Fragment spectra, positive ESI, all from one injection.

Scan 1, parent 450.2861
91.055(0.067) <C7H7+>,105.069(0.128) <C8H9+>,107.050(0.259) <C7H7O+>,109.064(0.080) <C7H9O+>,111.044(0.059) <C6H7O2+>,117.069(0.076) <C9H9+>,119.086(0.152) <C9H11+>,121.062(0.108),133.064(1.000) <C9H9O+>,135.076(0.081),145.067(0.218),147.081(0.556) <C10H11O+>,173.078(0.092),181.086(0.590) <C10H13O3+>,223.125(0.042),223.137(0.146) <C16H17N+•>,283.261(0.234),349.169(0.078),391.212(0.276) <C22H31O6+>,433.261(0.058) <C25H37O6+>,433.286(0.087)
ID: C25H40NO6+; most likely C25H36O6 as [M+NH4]+. No structure assigned. (p = 0.97). Elutes at 9.0 min.

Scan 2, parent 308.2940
55.057(0.301),67.057(0.370),69.072(0.413),79.057(0.210),81.071(0.653),83.087(0.379),91.055(0.156) <C7H7+>,93.071(0.173) <C7H9+>,95.086(0.821) <C7H11+>,97.102(0.308) <C7H13+>,105.070(0.132) <C8H9+>,107.087(0.167),109.102(0.338) <C8H13+>,119.086(0.219) <C9H11+>,121.102(0.262) <C9H13+>,123.119(0.283),133.101(0.157) <C10H13+>,135.117(0.216) <C10H15+>,273.254(0.160),273.266(0.169),291.268(1.000) <C20H35O+>,308.297(0.309) <C20H38NO+ (precursor)>
ID: Ion formula C20H38NO+; adduct and structure open. (p = 1.00). Elutes at 9.1 min.

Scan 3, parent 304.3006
58.071(0.100),91.055(0.826) <C7H7+>,94.066(0.051) <C6H8N+>,111.116(0.037),212.238(0.393) <C14H30N+>,304.301(1.000) <C21H38N+ (precursor)>
ID: [M]+ of C21H38N: Benzododecinium, CCCCCCCCCCCC[N+](C)(C)Cc1ccccc1, or an isomer much like it. Class: Benzene and substituted derivatives. (p = 0.91). Elutes at 9.1 min.
Possible structures for C21H38N [M]+ (probability): 46% Benzododecinium, CCCCCCCCCCCC[N+](C)(C)Cc1ccccc1 | 54% not listed

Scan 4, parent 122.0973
41.041(0.036),42.038(0.022),51.025(0.030),53.040(0.063),65.040(0.060),66.048(0.055),67.047(0.026),68.048(0.022) <C4H6N+>,77.039(0.202) <C6H5+>,78.038(0.069),79.055(0.398) <C6H7+>,80.051(0.048),81.069(0.040) <C6H9+>,92.050(0.044) <C6H6N+>,94.068(0.037),104.052(0.019),105.077(0.018),106.065(0.396) <C7H8N+>,107.073(0.210) <C7H9N+•>,120.081(0.134),122.096(1.000) <C8H12N+ (precursor)>
ID: C8H12N+; most likely C8H11N as [M+H]+. No structure assigned. Class: Pyridines and derivatives. (p = 0.99). Elutes at 9.2 min.
Possible structures for C8H11N [M+H]+ (probability): 15% 2,4,6-Trimethylpyridine, Cc1cc(C)nc(C)c1 | 6% 2,3,6-trimethylpyridine, Cc1ccc(C)c(C)n1 | 4% 2,3,5-Trimethylpyridine, Cc1cnc(C)c(C)c1 | 75% not listed

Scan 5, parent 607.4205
145.029(0.159) <C9H5O2+>,177.055(1.000) <C10H9O3+>,589.407(0.479) <C35H57O7+>,607.420(0.048) <C35H59O8+ (precursor)>
ID: C35H59O8+; most likely C35H58O8 as [M+H]+. No structure assigned. (p = 1.00). Elutes at 9.2 min.
Possible structures for C35H58O8 [M+H]+ (probability): 13% COc1cc(C=CC(=O)OCC(O)COC(=O)CCCCCCCCCCCCCCCCCCCCCO)ccc1O (in silico) | 9% COc1cc(C=CC(=O)OCCCCCCCCCCCCCCCCCCCCCC(=O)OCC(O)CO)ccc1O (in silico) | 78% not listed

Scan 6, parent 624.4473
145.028(0.111) <C9H5O2+>,177.054(1.000) <C10H9O3+>,589.410(0.875) <C35H57O7+>,607.428(0.044)
ID: C35H62NO8+; most likely C35H58O8 as [M+NH4]+. No structure assigned. (p = 0.99). Elutes at 9.2 min.
Possible structures for C35H58O8 [M+NH4]+ (probability): 11% COc1cc(C=CC(=O)OCC(O)COC(=O)CCCCCCCCCCCCCCCCCCCCCO)ccc1O (in silico) | 5% COc1cc(C=CC(=O)OCCCCCCCCCCCCCCCCCCCCCC(=O)OCC(O)CO)ccc1O (in silico) | 84% not listed

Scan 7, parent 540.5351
88.076(0.021) <C4H10NO+>,256.263(0.259) <C16H34NO+>,274.274(0.051) <C16H36NO2+>,283.264(0.026) <C18H35O2+>,284.296(0.046) <C18H38NO+>,311.295(0.247) <C20H39O2+>,461.363(0.012),540.533(1.000) <C34H70NO3+ (precursor)>
ID: Ion formula C34H70NO3+; adduct and structure open. (p = 0.99). Elutes at 9.2 min.

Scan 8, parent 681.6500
100.112(0.076) <C6H14N+>,364.356(0.177) <C24H46NO+>,381.382(0.360) <C24H49N2O+>,645.625(1.000) <C42H81N2O2+>,646.635(0.112),663.638(0.369) <C42H83N2O3+>,681.647(0.369) <C42H85N2O4+ (precursor)>
ID: Ion formula C42H85N2O4+; adduct and structure open. Class: Fatty Acyls. (p = 0.98). Elutes at 9.2 min.

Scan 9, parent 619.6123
69.071(0.065),81.071(0.076) <C6H9+>,83.087(0.110),95.086(0.103) <C7H11+>,97.101(0.125) <C7H13+>,109.101(0.094) <C8H13+>,111.116(0.093) <C8H15+>,114.092(0.074) <C6H12NO+>,121.101(0.089) <C9H13+>,123.117(0.064) <C9H15+>,128.107(0.070) <C7H14NO+>,135.117(0.135) <C10H15+>,142.123(0.052) <C8H16NO+>,149.133(0.127) <C11H17+>,163.148(0.083) <C12H19+>,177.164(0.058) <C13H21+>,240.233(0.055) <C15H30NO+>,275.273(0.524) <C20H35+>,293.283(0.771) <C20H37O+>,310.310(1.000) <C20H40NO+>,311.317(0.080),619.613(0.062) <C40H79N2O2+ (precursor)>
ID: Ion formula C40H79N2O2+; adduct and structure open. (p = 0.93). Elutes at 9.4 min.

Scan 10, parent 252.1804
45.037(0.224),73.029(1.000) <C3H5O2+>,89.059(0.327) <C4H9O2+>,151.100(0.214) <C9H13NO+•>,207.158(0.058) <C10H23O4+>
ID: Ion formula C11H26NO5+; adduct and structure open. (p = 0.99). Elutes at 9.5 min.

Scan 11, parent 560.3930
81.071(0.058) <C6H9+>,123.117(0.116) <C9H15+>,151.112(0.203) <C10H15O+>,375.253(1.000) <C23H35O4+>
ID: Level 3: TG 30:6 | C33H50O6 | [M+NH4]+. Elutes at 9.6 min.

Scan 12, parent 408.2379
71.086(0.141) <C5H11+>,81.069(0.064),91.056(0.125),105.071(0.548) <C8H9+>,107.049(0.516) <C7H7O+>,117.071(0.077) <C9H9+>,121.065(0.105) <C8H9O+>,133.064(1.000) <C9H9O+>,135.084(0.194),145.063(0.086),147.072(0.058),147.082(0.174),149.023(0.726) <C8H5O3+>,165.090(0.123),181.084(0.590),223.134(0.107) <C13H19O3+>
ID: C22H34NO6+; most likely C22H30O6 as [M+NH4]+. No structure assigned. (p = 0.98). Elutes at 9.7 min.

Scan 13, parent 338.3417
55.056(0.369),57.072(0.396),67.055(0.332) <C5H7+>,69.071(0.985),71.087(0.338) <C5H11+>,81.071(0.615) <C6H9+>,83.086(0.923) <C6H11+>,93.070(0.387) <C7H9+>,95.086(0.779) <C7H11+>,97.101(0.875) <C7H13+>,100.076(0.281) <C5H10NO+>,107.086(0.395) <C8H11+>,109.101(0.333) <C8H13+>,111.116(0.346) <C8H15+>,114.090(0.235) <C6H12NO+>,121.101(0.436) <C9H13+>,123.116(0.217) <C9H15+>,135.116(0.448) <C10H15+>,149.132(0.303) <C11H17+>,303.303(0.606) <C22H39+>,321.314(0.669) <C22H41O+>,338.339(1.000) <C22H44NO+ (precursor)>
ID: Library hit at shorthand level: FA 22:1 amide | C22H43NO | [M+H]+. The chain is known only by its carbons and double bonds. Elutes at 9.8 min.

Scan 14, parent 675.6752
83.086(0.042) <C6H11+>,97.102(0.053) <C7H13+>,135.117(0.045) <C10H15+>,303.305(0.230) <C22H39+>,321.314(0.380) <C22H41O+>,338.340(1.000) <C22H44NO+>,339.346(0.044),675.676(0.054) <C44H87N2O2+ (precursor)>
ID: Ion formula C44H87N2O2+; adduct and structure open. (p = 0.98). Elutes at 9.8 min.

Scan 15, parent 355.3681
55.058(0.112),57.071(0.083),69.071(0.199) <C5H9+>,71.086(0.068) <C5H11+>,81.071(0.127) <C6H9+>,83.086(0.234) <C6H11+>,93.069(0.080) <C7H9+>,95.085(0.129) <C7H11+>,97.066(0.070),97.102(0.168) <C7H13+>,100.076(0.066) <C5H10NO+>,107.087(0.075),109.102(0.107) <C8H13+>,111.081(0.086) <C7H11O+>,111.118(0.070) <C8H15+>,114.092(0.092) <C6H12NO+>,121.102(0.083),123.117(0.070) <C9H15+>,135.119(0.112),303.306(0.222),321.315(0.347),338.344(1.000) <C22H44NO+>
ID: Level 3: related to FA 22:1 amide, with +H3N (+17.0265 Da). Ion formula C22H47N2O+. Most simply ammonia added, most simply the ammonium adduct of the same compound, position undetermined. The formula is firmer than the structure. Elutes at 9.8 min.

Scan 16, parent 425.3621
43.061(0.132),57.073(0.338),69.074(0.061),71.087(0.430),81.071(0.469),83.085(0.067),85.101(0.682) <C6H13+ (*CCCC(C)C)>,93.071(0.106),95.085(0.054),109.065(0.421) <C7H9O+>,109.098(0.058),109.108(0.058),121.100(0.061),127.076(0.330) <C7H11O2+>,127.148(0.370) <C9H19+ (*CCCCCCC(C)C)>,155.070(1.000) <C8H11O3+>,281.219(0.092),425.358(0.057) <C26H49O4+ (precursor)>
ID: Neutral formula C26H48O4 ([M+H]+); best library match DINCH, SMILES CC(C)CCCCCCOC(=O)C1CCCCC1C(=O)OCCCCCCC(C)C. No standard was run, so an isomer is possible. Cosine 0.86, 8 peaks. Elutes at 10.1 min.

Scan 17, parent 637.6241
100.113(0.066) <C6H14N+>,338.345(0.064),355.369(0.213) <C22H47N2O+>,364.359(0.055) <C24H46NO+>,381.386(0.273) <C24H49N2O+>,619.613(1.000) <C40H79N2O2+>,637.624(0.382) <C40H81N2O3+ (precursor)>
ID: Ion formula C40H81N2O3+; adduct and structure open. (p = 1.00). Elutes at 10.1 min.

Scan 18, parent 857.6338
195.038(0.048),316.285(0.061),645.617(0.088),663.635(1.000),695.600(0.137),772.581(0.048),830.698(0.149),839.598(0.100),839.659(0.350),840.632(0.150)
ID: Unknown. Elutes at 10.2 min.

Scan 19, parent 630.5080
81.071(0.082) <C6H9+>,95.089(0.111),107.086(0.205) <C8H11+>,121.102(0.274) <C9H13+>,163.149(0.156) <C12H19+>,243.230(0.095),261.217(0.123),263.242(0.099),311.249(0.309),327.294(0.083),333.247(0.194) <C24H31N+•>,335.259(0.722) <C21H35O3+>,337.271(0.307),418.240(0.124),474.307(0.265),530.376(0.140),577.513(0.384),595.443(0.147),595.477(1.000),612.487(0.264),613.461(0.113),613.484(0.489) <C39H65O5+>
ID: Lipid: DG 36:6 (C39H64O5, [M+NH4]+). Elutes at 10.4 min.

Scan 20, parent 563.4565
155.078(0.088),173.082(0.093),276.233(0.816) <C18H30NO+>,318.280(0.546) <C21H36NO+>,339.236(0.052),339.247(0.065),360.326(0.872) <C24H42NO+>,546.263(0.066),546.287(0.066),563.457(1.000) <C37H59N2O2+ (precursor)>
ID: C37H59N2O2+; most likely C37H58N2O2 as [M+H]+. No structure assigned. Class: Benzene and substituted derivatives. (p = 0.96). Elutes at 10.7 min.
Possible structures for C37H58N2O2 [M+H]+ (probability): 15% CCCCCCCCCCCC(=O)N(C(=O)Nc1c(C(C)C)cccc1C(C)C)c1c(C(C)C)cccc1C(C)C (in silico) | 85% not listed

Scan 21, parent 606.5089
81.071(0.055),95.088(0.041),121.101(0.041) <C9H13+>,135.117(0.051) <C10H15+>,243.208(0.092),261.221(0.077) <C18H29O+>,311.258(1.000) <C19H35O3+>,335.257(0.323) <C21H35O3+>,570.465(0.070),571.471(0.351) <C37H63O4+>,589.469(0.045),589.490(0.079)
ID: Fragments are those of a diacylglycerol. Mass fits DG 16:1_18:3, C37H64O5, as [M+NH4]+. Elutes at 10.7 min.

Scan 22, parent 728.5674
259.243(0.105) <C19H31+>,272.258(0.076) <C16H34NO2+>,276.269(0.492) <C19H34N+>,294.279(0.043) <C19H36NO+>,368.316(0.104) <C22H42NO3+>,518.497(0.052) <C34H64NO2+>,530.494(0.445) <C35H64NO2+>,532.508(0.104) <C35H66NO2+>,548.505(0.499) <C35H66NO3+>,710.554(1.000) <C41H76NO8+>,723.604(0.168)
ID: C41H78NO9+; most likely C41H77NO9 as [M+H]+. No structure assigned. (p = 0.95). Elutes at 10.7 min.

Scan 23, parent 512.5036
238.250(0.040),242.245(0.183),252.269(0.228) <C17H34N+>,270.278(0.268) <C17H36NO+>,288.289(0.044) <C17H38NO2+>,476.486(0.084) <C32H62NO+>,494.495(1.000) <C32H64NO2+>
ID: C32H66NO3+; most likely C32H65NO3 as [M+H]+. No structure assigned. Class: Sphingolipids. (p = 0.99). Elutes at 10.8 min.

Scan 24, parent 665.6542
100.113(0.080) <C6H14N+>,364.356(0.057) <C24H46NO+>,366.376(0.060),381.385(0.177) <C24H49N2O+>,383.399(0.277) <C24H51N2O+>,384.325(0.065),497.275(0.064),609.405(0.063),647.645(1.000) <C42H83N2O2+>,665.657(0.513) <C42H85N2O3+ (precursor)>
ID: C42H85N2O3+; most likely C42H84N2O3 as [M+H]+. No structure assigned. Class: Fatty Acyls. (p = 0.98). Elutes at 11.0 min.
Possible structures for C42H84N2O3 [M+H]+ (probability): 16% CCCCCCCCCCCCCCCCCC(=O)NCCCCCCNC(=O)CCCCCCCCCCC(O)CCCCCC (in silico) | 4% CCCCCCCCCCCCCCCCCC(=O)NCCCCCCNC(=O)CC(O)CCCCCCCCCCCCCCC (in silico) | 80% not listed

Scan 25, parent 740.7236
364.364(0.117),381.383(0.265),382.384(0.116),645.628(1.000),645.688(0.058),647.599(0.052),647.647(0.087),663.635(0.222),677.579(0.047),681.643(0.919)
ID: Unassigned. Elutes at 11.0 min.

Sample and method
Source given for the study: unidentified soil organisms
MS platform: TripleTOF 5600
Method: positive mode, TripleTOF 5600
Material: soil
Project: Nitrogen deposition soil samples
MassIVE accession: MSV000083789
